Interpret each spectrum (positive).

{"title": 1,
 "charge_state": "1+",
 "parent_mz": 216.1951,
 "peakList": {"69.075": 2, "71.050": [3, "C4H7O+"], "81.070": [3, "C6H9+"], "83.087": 4, "85.067": 4, "86.098": 7, "93.068": [4, "C7H9+"], "95.087": [5, "C7H11+"], "97.066": 2, "97.112": 2, "107.085": [4, "C8H11+"], "111.080": [4, "C7H11O+"], "121.102": [5, "C9H13+ (loss of C3H13NO2)"], "123.116": [4, "C9H15+ (loss of C3H11NO2)"], "125.095": 6, "132.103": [29, "C6H14NO2+ (loss of C6H12)"], "135.122": 3, "139.114": 7, "139.151": 2, "142.120": 3, "143.102": 2, "163.148": [62, "C12H19+ (loss of 2 H2O + NH3)"], "170.152": 6, "181.159": [62, "C12H21O+ (loss of H2O + NH3)"], "198.144": 2, "198.152": 4, "198.185": [57, "C12H24NO+ (loss of H2O)"], "199.169": [22, "C12H23O2+ (loss of NH3)"], "216.197": [100, "C12H26NO2+ (precursor)"]}}
-> Ion formula C12H26NO2+; adduct and structure open. RT = 15.5 min

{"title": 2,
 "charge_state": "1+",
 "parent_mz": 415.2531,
 "peakList": {"89.060": [63, "C4H9O2+ from *CCOCCO"], "133.084": 100, "175.096": [5, "C8H15O4+"], "177.112": [50, "C8H17O4+ from *CCOCCOCCOCCO"], "221.136": 14, "265.165": [6, "C12H25O6+ from *CCOCCOCCOCCOCCOCCO"], "323.046": 4, "327.196": 9, "356.052": 8, "371.211": 3, "371.228": [10, "C16H35O9+ (loss of C2H4O)"], "397.123": 9, "415.254": [85, "C18H39O10+ (precursor)"]}}
-> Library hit: Nonaethylene glycol; C18H38O10; [M+H]+; OCCOCCOCCOCCOCCOCCOCCOCCOCCO. RT = 12.2 min

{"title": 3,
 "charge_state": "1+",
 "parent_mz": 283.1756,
 "peakList": {"89.061": [32, "C4H9O2+ from *CCOCCO"], "133.086": [48, "C6H13O3+ from *CCOCCOCCO"], "151.097": [2, "C6H15O4+ from *OCCOCCOCCO"], "177.111": [22, "C8H17O4+ from *CCOCCOCCOCCO"], "185.127": 5, "195.120": 6, "221.137": 4, "239.148": [6, "C10H23O6+ (loss of C2H4O)"], "283.176": [100, "C12H27O7+ (precursor)"]}}
-> Level 2: Hexaethylene glycol | C12H26O7 | [M+H]+ | OCCOCCOCCOCCOCCOCCO. RT = 10.9 min

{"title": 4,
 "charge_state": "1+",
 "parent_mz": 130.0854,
 "peakList": {"61.030": 28, "89.060": [100, "C4H9O2+ (loss of C2H3N)"]}}
-> Ion formula C6H12NO2+; adduct and structure open. RT = 13.1 min

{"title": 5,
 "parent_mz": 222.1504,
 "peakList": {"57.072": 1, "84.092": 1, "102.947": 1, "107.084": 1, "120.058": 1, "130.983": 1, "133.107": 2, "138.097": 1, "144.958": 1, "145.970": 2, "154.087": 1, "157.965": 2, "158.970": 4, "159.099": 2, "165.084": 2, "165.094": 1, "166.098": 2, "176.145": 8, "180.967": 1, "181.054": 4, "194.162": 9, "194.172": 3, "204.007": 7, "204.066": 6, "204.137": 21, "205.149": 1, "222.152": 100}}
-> Unassigned. RT = 11.8 min

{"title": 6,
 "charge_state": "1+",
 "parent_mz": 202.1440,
 "peakList": {"71.050": 4, "86.097": [29, "C5H12N+"], "132.102": [100, "C6H14NO2+ (loss of C4H6O)"], "156.138": [34, "C9H18NO+ (loss of CH2O2)"], "184.132": [13, "C10H18NO2+ (loss of H2O)"], "202.145": [50, "C10H20NO3+ (precursor)"]}}
-> Ion formula C10H20NO3+; adduct and structure open. RT = 14.2 min

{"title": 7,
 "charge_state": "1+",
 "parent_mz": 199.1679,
 "peakList": {"69.071": [28, "C5H9+"], "71.053": 19, "81.070": [6, "C6H9+"], "111.042": 10, "111.117": [100, "C8H15+ (loss of C4H8O2)"], "151.032": 7, "153.087": 5, "157.063": 16, "181.082": 15, "181.099": 5, "199.170": [96, "C12H23O2+ (precursor)"]}}
-> Ion formula C12H23O2+; adduct and structure open. RT = 13.8 min

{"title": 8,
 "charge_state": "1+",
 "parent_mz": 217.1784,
 "peakList": {"69.072": 15, "71.054": 3, "71.088": 3, "89.061": 11, "111.043": 4, "111.117": [100, "C8H15+"], "117.072": 3, "129.054": 5, "129.071": 14, "129.128": [30, "C8H17O+ (loss of C4H8O2)"], "143.085": 7, "147.077": 9, "155.069": 21, "158.012": 8, "158.976": 6, "171.110": 4, "173.082": 26, "176.004": 3, "199.092": 9, "199.161": 11, "199.171": [18, "C12H23O2+ (loss of H2O)"]}}
-> Likely formula C12H24O3 ([M+H]+, ion C12H25O3+). RT = 11.7 min.
Candidates for C12H24O3 [M+H]+, with the chance of each: CC(C)C(=O)OCC(C)(C)C(O)C(C)C: 0.20; 3-hydroxy-2,4,4-trimethylpentyl 2-methylpropanoate, CC(C)C(=O)OCC(C)C(O)C(C)(C)C: 0.03; Propanoic acid, 2-methyl-, 2-ethyl-3-hydroxyhexyl ester, CCCC(O)C(CC)COC(=O)C(C)C: 0.03; not listed: 0.74

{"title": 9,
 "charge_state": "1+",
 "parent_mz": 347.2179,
 "peakList": {"86.096": 4, "188.128": [100, "C9H18NO3+"], "245.186": [8, "C12H25N2O3+"], "265.191": 4, "287.195": [7, "C14H27N2O4+ (loss of C2H4O2)"], "289.119": 3, "311.197": [14, "C16H27N2O4+ (loss of 2 H2O)"], "329.147": 11, "329.205": [11, "C16H29N2O5+ (loss of H2O)"], "347.216": [93, "C16H31N2O6+ (precursor)"]}}
-> Likely formula C16H30N2O6 ([M+H]+, ion C16H31N2O6+). RT = 11.3 min

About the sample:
Acquired on: TripleTOF 5600
Run type: medium control
Method: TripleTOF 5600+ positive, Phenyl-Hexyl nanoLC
Treatment: 5.13 M NaCl
Material: culture medium
Study: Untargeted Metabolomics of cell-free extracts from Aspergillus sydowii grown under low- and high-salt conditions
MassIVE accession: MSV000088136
